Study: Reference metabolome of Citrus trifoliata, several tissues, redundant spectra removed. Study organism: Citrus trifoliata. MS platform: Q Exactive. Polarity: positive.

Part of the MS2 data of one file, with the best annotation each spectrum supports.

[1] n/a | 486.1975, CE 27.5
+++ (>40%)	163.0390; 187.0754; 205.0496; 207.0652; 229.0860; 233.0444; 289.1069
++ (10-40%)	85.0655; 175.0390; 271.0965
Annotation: Likely formula C22H28O11 ([M+NH4]+, ion C22H32NO11+).
Peak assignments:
- 85.0655: C5H9O+
- 163.0390: C9H7O3+
- 175.0390: C10H7O3+
- 187.0754: C12H11O2+
- 205.0496: C11H9O4+
- 207.0652: C11H11O4+
- 229.0860: C14H13O3+
- 233.0444: C12H9O5+
- 289.1069: C16H17O5+ (loss of C6H15NO6)

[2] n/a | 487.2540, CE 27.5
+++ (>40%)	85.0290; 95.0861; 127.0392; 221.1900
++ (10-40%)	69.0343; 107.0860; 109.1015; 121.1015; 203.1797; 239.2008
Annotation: Composition C24H39O10+; not identified further.
Peak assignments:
- 69.0343: C4H5O+
- 85.0290: C4H5O2+
- 95.0861: C7H11+
- 107.0860: C8H11+
- 109.1015: C8H13+
- 121.1015: C9H13+
- 127.0392: C6H7O3+
- 203.1797: C15H23+
- 221.1900: C15H25O+
- 239.2008: C15H27O2+

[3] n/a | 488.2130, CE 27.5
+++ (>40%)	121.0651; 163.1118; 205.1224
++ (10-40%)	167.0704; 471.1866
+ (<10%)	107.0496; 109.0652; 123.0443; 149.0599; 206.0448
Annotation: Likely formula C22H30O11 ([M+NH4]+, ion C22H34NO11+).
Peak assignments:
- 107.0496: C7H7O+
- 109.0652: C7H9O+
- 121.0651: C8H9O+
- 123.0443: C7H7O2+
- 149.0599: C9H9O2+
- 163.1118: C11H15O+
- 167.0704: C9H11O3+
- 205.1224: C13H17O2+
- 206.0448: C10H8NO4+
- 471.1866: C22H31O11+ (loss of NH3)

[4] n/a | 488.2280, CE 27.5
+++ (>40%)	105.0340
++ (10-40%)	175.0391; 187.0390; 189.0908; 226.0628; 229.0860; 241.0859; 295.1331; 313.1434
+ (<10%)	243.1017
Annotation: Likely formula C26H30O8 ([M+NH4]+, ion C26H34NO8+).
Peak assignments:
- 105.0340: C7H5O+
- 175.0391: C10H7O3+
- 187.0390: C11H7O3+
- 189.0908: C12H13O2+
- 226.0628: C14H10O3+•
- 229.0860: C14H13O3+
- 241.0859: C15H13O3+
- 243.1017: C15H15O3+
- 295.1331: C19H19O3+ (loss of C7H15NO5)
- 313.1434: C19H21O4+ (loss of C7H13NO4)

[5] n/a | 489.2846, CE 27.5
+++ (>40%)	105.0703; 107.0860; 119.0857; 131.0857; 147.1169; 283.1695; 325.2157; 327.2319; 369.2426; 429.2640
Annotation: Composition C28H41O7+; not identified further.
Peak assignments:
- 105.0703: C8H9+
- 107.0860: C8H11+
- 119.0857: C9H11+
- 131.0857: C10H11+
- 147.1169: C11H15+
- 283.1695: C19H23O2+
- 325.2157: C22H29O2+ (loss of C6H12O5)
- 327.2319: C22H31O2+ (loss of C6H10O5)
- 369.2426: C24H33O3+ (loss of C4H8O4)
- 429.2640: C26H37O5+ (loss of C2H4O2)

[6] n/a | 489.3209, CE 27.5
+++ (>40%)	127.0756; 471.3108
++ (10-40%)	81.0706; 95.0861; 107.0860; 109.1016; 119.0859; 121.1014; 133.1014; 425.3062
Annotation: Best ion formula, uncertain: C29H45O6+.
Peak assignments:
- 81.0706: C6H9+
- 95.0861: C7H11+
- 107.0860: C8H11+
- 109.1016: C8H13+
- 119.0859: C9H11+
- 121.1014: C9H13+
- 127.0756: C7H11O2+
- 133.1014: C10H13+
- 425.3062: C28H41O3+ (loss of CH2O2 + H2O)
- 471.3108: C29H43O5+ (loss of H2O)

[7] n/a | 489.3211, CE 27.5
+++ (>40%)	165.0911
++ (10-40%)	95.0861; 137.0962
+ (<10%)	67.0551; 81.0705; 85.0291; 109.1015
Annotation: Composition C29H45O6+; not identified further. Likely class: Prenol lipids.
Peak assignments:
- 67.0551: C5H7+
- 81.0705: C6H9+
- 85.0291: C4H5O2+
- 95.0861: C7H11+
- 109.1015: C8H13+
- 137.0962: C9H13O+
- 165.0911: C10H13O2+

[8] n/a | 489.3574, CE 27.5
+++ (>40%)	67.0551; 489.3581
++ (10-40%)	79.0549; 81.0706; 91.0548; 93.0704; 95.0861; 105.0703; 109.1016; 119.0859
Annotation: Composition C30H49O5+; not identified further.
Peak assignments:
- 67.0551: C5H7+
- 79.0549: C6H7+
- 81.0706: C6H9+
- 91.0548: C7H7+
- 93.0704: C7H9+
- 95.0861: C7H11+
- 105.0703: C8H9+
- 109.1016: C8H13+
- 119.0859: C9H11+
- 489.3581: precursor

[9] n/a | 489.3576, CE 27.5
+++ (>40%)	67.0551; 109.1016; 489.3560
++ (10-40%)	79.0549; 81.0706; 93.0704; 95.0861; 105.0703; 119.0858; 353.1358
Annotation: Composition C30H49O5+; not identified further.
Peak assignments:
- 67.0551: C5H7+
- 79.0549: C6H7+
- 81.0706: C6H9+
- 93.0704: C7H9+
- 95.0861: C7H11+
- 105.0703: C8H9+
- 109.1016: C8H13+
- 119.0858: C9H11+
- 489.3560: precursor

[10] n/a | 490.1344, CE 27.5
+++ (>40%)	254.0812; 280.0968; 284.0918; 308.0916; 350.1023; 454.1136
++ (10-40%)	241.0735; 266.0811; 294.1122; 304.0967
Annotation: Best ion formula, uncertain: C23H24NO11+.
Peak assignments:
- 241.0735: C14H11NO3+•
- 254.0812: C15H12NO3+
- 266.0811: C16H12NO3+
- 280.0968: C17H14NO3+
- 284.0918: C16H14NO4+
- 294.1122: C18H16NO3+ (loss of C5H8O8)
- 304.0967: C19H14NO3+ (loss of C4H10O8)
- 308.0916: C18H14NO4+ (loss of C5H10O7)
- 350.1023: C20H16NO5+ (loss of C3H8O6)
- 454.1136: C23H20NO9+ (loss of 2 H2O)

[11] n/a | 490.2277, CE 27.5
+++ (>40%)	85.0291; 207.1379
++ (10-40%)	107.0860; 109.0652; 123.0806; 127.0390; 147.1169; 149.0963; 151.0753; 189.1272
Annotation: Likely formula C22H32O11 ([M+NH4]+, ion C22H36NO11+).
Peak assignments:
- 85.0291: C4H5O2+
- 107.0860: C8H11+
- 109.0652: C7H9O+
- 123.0806: C8H11O+
- 127.0390: C6H7O3+
- 147.1169: C11H15+
- 149.0963: C10H13O+
- 151.0753: C9H11O2+
- 189.1272: C13H17O+
- 207.1379: C13H19O2+

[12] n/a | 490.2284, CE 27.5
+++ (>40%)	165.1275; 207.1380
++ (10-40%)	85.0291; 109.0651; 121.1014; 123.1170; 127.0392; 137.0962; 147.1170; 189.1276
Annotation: Likely formula C22H32O11 ([M+NH4]+, ion C22H36NO11+).
Peak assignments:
- 85.0291: C4H5O2+
- 109.0651: C7H9O+
- 121.1014: C9H13+
- 123.1170: C9H15+
- 127.0392: C6H7O3+
- 137.0962: C9H13O+
- 147.1170: C11H15+
- 165.1275: C11H17O+
- 189.1276: C13H17O+
- 207.1380: C13H19O2+
